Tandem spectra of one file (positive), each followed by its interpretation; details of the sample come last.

{"id": "F1", "selected_ion_mz": 231.1493, "charge": "1+", "Mz": [231.1489, 121.0649, 111.0919, 93.0703], "ab": [100, 77, 73, 5], "ann": ["precursor", "C8H9O+", "C6H11N2+", "C7H9+"]}
Interpretation: Composition C14H19N2O+; not identified further. Estimated probability 0.97. tR 17 s.

{"id": "F2", "selected_ion_mz": 217.1336, "charge": "1+", "Mz": [121.0648, 97.0763, 217.1336, 189.0605, 112.0282, 207.0713, 133.0345, 84.0154, 70.0657, 103.0235, 115.0240, 149.0116, 93.0702], "ab": [100, 94, 83, 32, 22, 13, 13, 10, 10, 6, 5, 5, 4], "ann": ["C8H9O+ (C5H8N2 lost)", "C5H9N2+", "precursor", "", "", "", "", "", "C4H8N+", "", "", "", "C7H9+"]}
Interpretation: Composition C13H17N2O+; not identified further. Estimated probability 0.95. tR 18 s.

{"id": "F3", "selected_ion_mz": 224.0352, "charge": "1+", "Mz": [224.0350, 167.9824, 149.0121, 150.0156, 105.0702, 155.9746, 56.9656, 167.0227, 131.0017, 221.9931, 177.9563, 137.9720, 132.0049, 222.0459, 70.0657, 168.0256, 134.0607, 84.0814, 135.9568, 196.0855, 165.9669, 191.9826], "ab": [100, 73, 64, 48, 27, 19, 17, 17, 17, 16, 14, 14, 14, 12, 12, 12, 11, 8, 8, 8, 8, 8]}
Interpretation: Unassigned. tR 18 s.

{"id": "F4", "selected_ion_mz": 215.1389, "charge": "1+", "Mz": [169.1333, 86.0968, 141.1021, 197.1283, 74.0968, 141.1385, 141.0658, 56.0501, 74.0605, 58.0657, 187.1436, 85.0401, 113.0709, 215.1373, 101.0709, 116.0530, 126.1273, 83.0857, 70.0656, 114.0920, 86.0603, 97.1012], "ab": [100, 52, 51, 37, 23, 21, 18, 17, 16, 15, 13, 13, 11, 10, 9, 8, 7, 7, 6, 6, 5, 5], "ann": ["C9H17N2O+ (CH2O2 lost)", "C5H12N+", "C7H13N2O+ (C3H6O2 lost)", "C10H17N2O2+ (H2O lost)", "C4H12N+", "C8H17N2+ (C2H2O3 lost)", "C6H9N2O2+ (C4H10O lost)", "C3H6N+", "C3H8NO+", "C3H8N+", "C9H19N2O2+ (CO lost)", "C3H5N2O+", "C5H9N2O+", "precursor", "C4H9N2O+", "", "C8H16N+ (C2H3NO3 lost)", "C6H11+", "C4H8N+", "C6H12NO+", "C4H8NO+", "C7H13+"]}
Interpretation: Ion C10H19N2O3+, likely [M+H]+ of C10H18N2O3; structure open. Estimated probability 0.98. tR 21 s.
Ranked candidates for C10H18N2O3 [M+H]+: 0.20 CC(C)CC1NC(=O)C(C(C)O)NC1=O | 0.08 3-butan-2-yl-6-(1-hydroxyethyl)piperazine-2,5-dione, CCC(C)C1NC(=O)C(C(C)O)NC1=O (in silico) | 0.72 something else

{"id": "F5", "selected_ion_mz": 211.1077, "charge": "1+", "Mz": [211.1076, 70.0656, 86.0968, 141.1021, 86.0604, 98.0603, 114.0551, 183.1489, 85.0401, 113.1078, 114.0913, 138.1278, 169.0970, 113.0347], "ab": [100, 87, 28, 16, 16, 16, 12, 11, 7, 6, 6, 6, 4, 4], "ann": ["precursor", "C4H8N+", "C5H12N+", "C7H13N2O+ (C3H2O2 lost)", "C4H8NO+", "C5H8NO+", "C5H8NO2+ (C5H7NO lost)", "", "C3H5N2O+", "C6H13N2+ (C4H2O3 lost)", "C6H12NO+ (C4H3NO2 lost)", "", "C8H13N2O2+ (C2H2O lost)", "C4H5N2O2+ (C6H10O lost)"]}
Interpretation: Composition C10H15N2O3+; not identified further. Class: Carboxylic acids and derivatives. Estimated probability 1.00. tR 23 s.

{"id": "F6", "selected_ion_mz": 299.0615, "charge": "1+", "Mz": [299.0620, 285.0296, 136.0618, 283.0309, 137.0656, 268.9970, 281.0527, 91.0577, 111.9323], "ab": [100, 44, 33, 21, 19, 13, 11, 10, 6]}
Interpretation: No confident match or formula. tR 25 s.

{"id": "F7", "selected_ion_mz": 235.1076, "charge": "1+", "Mz": [120.0809, 107.0494, 136.0756, 207.1124, 235.1069, 162.0913, 60.0450, 129.0660, 179.1065, 57.0705, 87.0556, 144.0803, 220.2561, 91.0544, 137.0647, 160.0752, 189.1016], "ab": [100, 69, 69, 38, 24, 24, 21, 21, 14, 13, 10, 8, 7, 6, 6, 5, 4], "ann": ["C8H10N+", "C7H7O+", "C8H10NO+ (C4H5NO2 lost)", "C11H15N2O2+ (CO lost)", "precursor", "C10H12NO+ (C2H3NO2 lost)", "C2H6NO+", "C5H9N2O2+", "C11H15O2+ (CN2O lost)", "C4H9+", "C3H7N2O+", "C10H10N+ (C2H5NO3 lost)", "", "C7H7+", "", "C10H10NO+ (C2H5NO2 lost)", "C11H13N2O+ (CH2O2 lost)"]}
Interpretation: Ion C12H15N2O3+, likely [M+H]+ of C12H14N2O3; structure open. Class: Carboxylic acids and derivatives. Estimated probability 0.72. tR 30 s.
Ranked candidates: 0.39 CYCLO(-PHE-SER), O=C1NC(Cc2ccccc2)C(=O)NC1CO as [M+H]+ | 0.04 cyclo(L-Tyr-Ala), CC1NC(=O)C(Cc2ccc(O)cc2)NC1=O as [M+H]+ | 0.04 Ser-phe, NC(CO)C(=O)NC(Cc1ccccc1)C(=O)O as [M+H-H2O]+ | 0.53 something else

{"id": "F8", "selected_ion_mz": 228.1341, "charge": "1+", "Mz": [211.1075, 141.1021, 169.0970, 113.0346, 113.1073, 85.0402, 223.1514, 96.0810, 69.0703], "ab": [100, 92, 52, 20, 18, 17, 7, 5, 4], "ann": ["C10H15N2O3+ (NH3 lost)", "C7H13N2O+ (C3H5NO2 lost)", "C8H13N2O2+ (C2H5NO lost)", "C4H5N2O2+", "C6H13N2+", "C3H5N2O+", "", "C6H10N+", "C5H9+"]}
Interpretation: Ion C10H18N3O3+, likely [M+H]+ of C10H17N3O3; structure open. Class: Carboxylic acids and derivatives. Estimated probability 0.90. tR 31 s.
Ranked candidates for C10H17N3O3 [M+H]+: 0.39 Cordycedipeptide A, CCC(C)C1NC(=O)C(CC(N)=O)NC1=O | 0.20 CC(C)CC1NC(=O)C(CC(N)=O)NC1=O | 0.41 something else

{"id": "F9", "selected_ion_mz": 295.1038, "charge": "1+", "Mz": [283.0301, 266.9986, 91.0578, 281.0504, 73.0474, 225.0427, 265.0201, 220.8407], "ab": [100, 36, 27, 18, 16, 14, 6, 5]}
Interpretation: No confident match or formula. tR 38 s.

{"id": "F10", "selected_ion_mz": 201.0691, "charge": "1+", "Mz": [125.0710, 201.0692, 108.0447, 183.0582, 184.0428, 153.0654, 82.0655, 173.0735], "ab": [100, 40, 23, 12, 11, 10, 5, 4], "ann": ["C6H9N2O+ (C2H4OS lost)", "precursor", "C6H6NO+ (C2H7NOS lost)", "C8H11N2OS+ (H2O lost)", "C8H10NO2S+ (NH3 lost)", "C7H9N2O2+ (CH4S lost)", "C5H8N+", "C7H13N2OS+ (CO lost)"]}
Interpretation: Composition C8H13N2O2S+; not identified further. Estimated probability 0.99. tR 50 s.

{"id": "F11", "selected_ion_mz": 227.1388, "charge": "1+", "Mz": [227.1387, 86.0968, 86.0605, 114.0551, 199.1439, 68.0500, 153.1385, 114.0914, 181.1332, 136.1119], "ab": [100, 92, 45, 23, 11, 10, 8, 7, 6, 6], "ann": ["precursor", "C5H12N+", "C4H8NO+", "C5H8NO2+", "C10H19N2O2+ (CO lost)", "C4H6N+", "C9H17N2+ (C2H2O3 lost)", "C6H12NO+", "C10H17N2O+ (CH2O2 lost)", "C9H14N+ (C2H5NO3 lost)"]}
Interpretation: Ion C11H19N2O3+, likely [M+H]+ of C11H18N2O3; structure open. Class: Carboxylic acids and derivatives. Estimated probability 0.95. tR 51 s.
Ranked candidates for C11H18N2O3 [M+H]+: 0.27 CC(C)CC1NC(=O)C2C(O)CCN2C1=O | 0.12 cyclo(L-Leu-L-4-Hyp), CC(C)CC1NC(=O)C2CC(O)CN2C1=O | 0.09 cyclo(2-Hydroxy-Pro-Leu), CC(C)CC1NC(=O)C2(O)CCCN2C1=O | 0.06 CCC(C)C1NC(=O)C2C(O)CCN2C1=O | 0.06 CC(C)CC1N=C(O)C2CCC(O)N2C1=O | 0.40 something else

{"id": "F12", "selected_ion_mz": 227.0847, "charge": "1+", "Mz": [70.0657, 227.0842, 102.0376, 86.0969, 199.0895, 156.0474, 167.0814, 86.0603, 223.1515, 181.1329, 85.0108, 114.0913, 69.0704], "ab": [100, 50, 50, 38, 35, 15, 10, 8, 8, 8, 6, 4, 4], "ann": ["C4H8N+", "precursor", "C4H8NS+", "C5H12N+", "C9H15N2OS+ (CO lost)", "C7H10NOS+ (C3H5NO lost)", "C8H11N2O2+ (C2H4S lost)", "C4H8NO+", "", "", "C4H5S+", "C6H12NO+", "C5H9+"]}
Interpretation: Ion C10H15N2O2S+, likely [M+H]+ of C10H14N2O2S; structure open. Class: Carboxylic acids and derivatives. Estimated probability 0.88. tR 93 s.
Ranked candidates for C10H14N2O2S [M+H]+: 0.11 5-sulfanyl-1,7-diazatricyclo[7.3.0.03,7]dodecane-2,8-dione, O=C1C2CC(S)CN2C(=O)C2CCCN12 | 0.08 O=C1C2CSCCN2C(=O)C2CCCN12 (in silico) | 0.04 CC1SCC2C(=O)N3CCCC3C(=O)N12 (in silico) | 0.77 something else

{"id": "F13", "selected_ion_mz": 219.1126, "charge": "1+", "Mz": [120.0809, 146.0963, 219.1126, 191.1178, 174.0912, 72.0449], "ab": [100, 12, 11, 8, 6, 5], "ann": ["C8H10N+ (C4H5NO2 lost)", "C10H12N+ (C2H3NO2 lost)", "precursor", "C11H15N2O+ (CO lost)", "C11H12NO+ (CH3NO lost)", "C3H6NO+"]}
Interpretation: Composition C12H15N2O2+; not identified further. Class: Carboxylic acids and derivatives. Estimated probability 1.00. tR 93 s.
Ranked candidates for C12H14N2O2 [M+H]+: 0.46 Cyclo(L-Phe-Ala), CC1NC(=O)C(Cc2ccccc2)NC1=O | 0.54 something else

{"id": "F14", "selected_ion_mz": 217.0969, "charge": "1+", "Mz": [91.0546, 189.1019, 120.0807, 144.0805, 161.1075, 217.0980, 155.0704, 123.0552], "ab": [100, 38, 17, 14, 11, 8, 6, 5], "ann": ["C7H7+", "C11H13N2O+ (CO lost)", "C8H10N+ (C4H3NO2 lost)", "C10H10N+ (C2H3NO2 lost)", "C10H13N2+ (C2O2 lost)", "precursor", "", "C6H7N2O+ (C6H6O lost)"]}
Interpretation: Composition C12H13N2O2+; not identified further. Estimated probability 1.00. tR 98 s.

{"id": "F15", "selected_ion_mz": 261.1230, "charge": "1+", "Mz": [120.0808, 86.0604, 261.1230, 114.0551, 170.0685, 233.1282], "ab": [100, 40, 40, 20, 12, 6], "ann": ["C8H10N+", "", "precursor", "C5H8NO2+", "C7H10N2O3+•", "C13H17N2O2+ (CO lost)"]}
Interpretation: Level 3: C14H16N2O3 | [M+H]+ | cyclo(Phe-4-Hyp) or isomer | O=C1NC(Cc2ccccc2)C(=O)N2CC(O)CC12 The spectrum does not separate it from cyclo(-L-Phe-D-6-Hyp) (O=C1C(Cc2ccccc2)NC(=O)C2(O)CCCN12). Compound class: Organic acids and derivatives / Carboxylic acids and derivatives. tR 98 s.

{"id": "F16", "selected_ion_mz": 421.2805, "charge": "1+", "Mz": [211.1437, 70.0656, 219.7579, 303.3255, 168.8404, 64.0767], "ab": [100, 22, 11, 7, 5, 5], "ann": ["C11H19N2O2+", "C4H8N+", "", "", "", ""]}
Interpretation: Composition C22H37N4O4+; not identified further. Estimated probability 0.99. tR 100 s.

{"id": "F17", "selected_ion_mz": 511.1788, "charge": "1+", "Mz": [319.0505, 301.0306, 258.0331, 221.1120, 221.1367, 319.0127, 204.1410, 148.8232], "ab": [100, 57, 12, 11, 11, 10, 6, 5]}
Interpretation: Not annotated. tR 102 s.

{"id": "F18", "selected_ion_mz": 231.1159, "charge": "1+", "Mz": [183.1127, 155.1178, 127.0866, 101.0712, 138.0912], "ab": [100, 17, 11, 5, 4], "ann": ["C9H15N2O2+ (CH4S lost)", "C8H15N2O+ (C2H4OS lost)", "C6H11N2O+", "C4H9N2O+", "C8H12NO+ (C2H7NOS lost)"]}
Interpretation: Composition C10H19N2O2S+; not identified further. Class: Carboximidic acids and derivatives. Estimated probability 1.00. tR 108 s.

{"id": "F19", "selected_ion_mz": 256.1328, "charge": "1+", "Mz": [105.0701, 238.1222, 256.1324, 146.0596], "ab": [100, 12, 11, 5], "ann": ["C8H9+", "C16H16NO+ (H2O lost)", "precursor", "C9H8NO+"]}
Interpretation: Ion C16H18NO2+, likely [M+H]+ of C16H17NO2; structure open. Estimated probability 1.00. tR 112 s.
Ranked candidates for C16H17NO2 [M+H]+: 0.09 O=C(CNCCc1ccccc1)c1ccc(O)cc1 (in silico) | 0.05 1-(3-hydroxyphenyl)-2-(2-phenylethylamino)ethanone, O=C(CNCCc1ccccc1)c1cccc(O)c1 | 0.86 something else

{"id": "F20", "selected_ion_mz": 215.1539, "charge": "1+", "Mz": [215.1540, 105.0700, 74.0969, 111.0920, 187.1227, 97.1015, 116.0530, 160.1113, 125.0960, 83.0858, 86.0599, 56.0664, 65.9824, 96.0672], "ab": [100, 45, 19, 7, 6, 5, 5, 4, 4, 3, 3, 3, 2, 2], "ann": ["precursor", "C8H9+", "C4H12N+", "C6H11N2+", "C12H15N2+ (C2H4 lost)", "C7H13+", "", "C11H14N+ (C3H5N lost)", "", "C6H11+", "", "", "", ""]}
Interpretation: Best ion formula, uncertain: C14H19N2+. Estimated probability 0.80. tR 119 s.

{"id": "F21", "selected_ion_mz": 231.1125, "charge": "1+", "Mz": [91.0546, 203.1180, 120.0807, 231.1128, 56.0501, 137.0711, 140.0577, 158.0959, 175.1225, 186.0548, 186.0911, 112.0629, 111.0552, 121.0648], "ab": [100, 58, 28, 24, 18, 14, 13, 12, 11, 9, 7, 6, 5, 4], "ann": ["C7H7+", "C12H15N2O+ (CO lost)", "C8H10N+", "precursor", "C3H6N+", "C7H9N2O+ (C6H6O lost)", "C6H8N2O2+•", "C11H12N+ (C2H3NO2 lost)", "C11H15N2+ (C2O2 lost)", "C11H8NO2+ (C2H7N lost)", "C12H12NO+ (CH3NO lost)", "", "C5H7N2O+", "C8H9O+"]}
Interpretation: Ion C13H15N2O2+, likely [M+H]+ of C13H14N2O2; structure open. Estimated probability 0.72. tR 121 s.
Ranked candidates for C13H14N2O2 [M+H]+: 0.11 6-benzyl-4,7-diazaspiro[2.5]octane-5,8-dione, O=C1NC2(CC2)C(=O)NC1Cc1ccccc1 | 0.08 3-benzyl-6-ethylidenepiperazine-2,5-dione, CC=C1NC(=O)C(Cc2ccccc2)NC1=O (in silico) | 0.03 Streptodiketopiperazine B, C=C1NC(=O)C(Cc2ccccc2)N(C)C1=O | 0.78 something else

{"id": "F22", "selected_ion_mz": 288.1339, "charge": "1+", "Mz": [125.0710, 195.0764, 153.0653, 174.0544, 223.1668, 223.1447, 70.0657, 136.1572, 207.8432, 162.9570], "ab": [100, 94, 37, 11, 11, 8, 7, 5, 5, 5], "ann": ["C6H9N2O+", "C9H11N2O3+ (C6H7N lost)", "C7H9N2O2+", "C10H8NO2+", "", "", "C4H8N+", "", "", ""]}
Interpretation: Composition C15H18N3O3+; not identified further. Estimated probability 1.00. tR 121 s.

{"id": "F23", "selected_ion_mz": 316.1288, "charge": "1+", "Mz": [195.0763, 125.0709, 153.0658, 70.0657, 223.1746, 175.0862, 174.0552, 223.1533, 139.0869, 53.0804, 298.1530, 270.1218, 81.9006, 288.1702, 146.1583, 68.9206, 101.9958], "ab": [100, 55, 19, 12, 10, 10, 8, 7, 6, 5, 5, 5, 5, 5, 5, 5, 5], "ann": ["C9H11N2O3+", "C6H9N2O+", "C7H9N2O2+", "C4H8N+", "", "C10H11N2O+", "C10H8NO2+", "", "C7H11N2O+", "", "", "", "", "", "", "", ""]}
Interpretation: Ion C16H18N3O4+, likely [M+H]+ of C16H17N3O4; structure open. Estimated probability 0.96. tR 123 s.
Ranked candidates for C16H17N3O4 [M+H]+: 0.08 Asperochramide D, O=C1NC(CC2(O)C(=O)Nc3ccccc32)C(=O)N2CCCC12 | 0.04 O=CNc1ccccc1C(=O)CC1NC(=O)C2CCCN2C1=O (in silico) | 0.88 something else

{"id": "F24", "selected_ion_mz": 273.1960, "charge": "1+", "Mz": [273.1957, 121.0648, 153.1385, 93.0700, 134.1261], "ab": [100, 50, 43, 5, 4], "ann": ["precursor", "C8H9O+", "C9H17N2+", "C7H9+", ""]}
Interpretation: Composition C17H25N2O+; not identified further. Estimated probability 0.99. tR 133 s.

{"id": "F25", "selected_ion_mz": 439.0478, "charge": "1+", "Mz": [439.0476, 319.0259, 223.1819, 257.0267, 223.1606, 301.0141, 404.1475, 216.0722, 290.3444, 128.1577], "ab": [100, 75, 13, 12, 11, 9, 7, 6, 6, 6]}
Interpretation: No annotation. tR 137 s.

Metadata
Organism: Pseudomonas donghuensis
Instrument: Q Exactive HF
Genotype: wild type
Strain: SVBP6
Title: Pseudomonas donghuensis - fungistatic metabolite - Kinetic profile
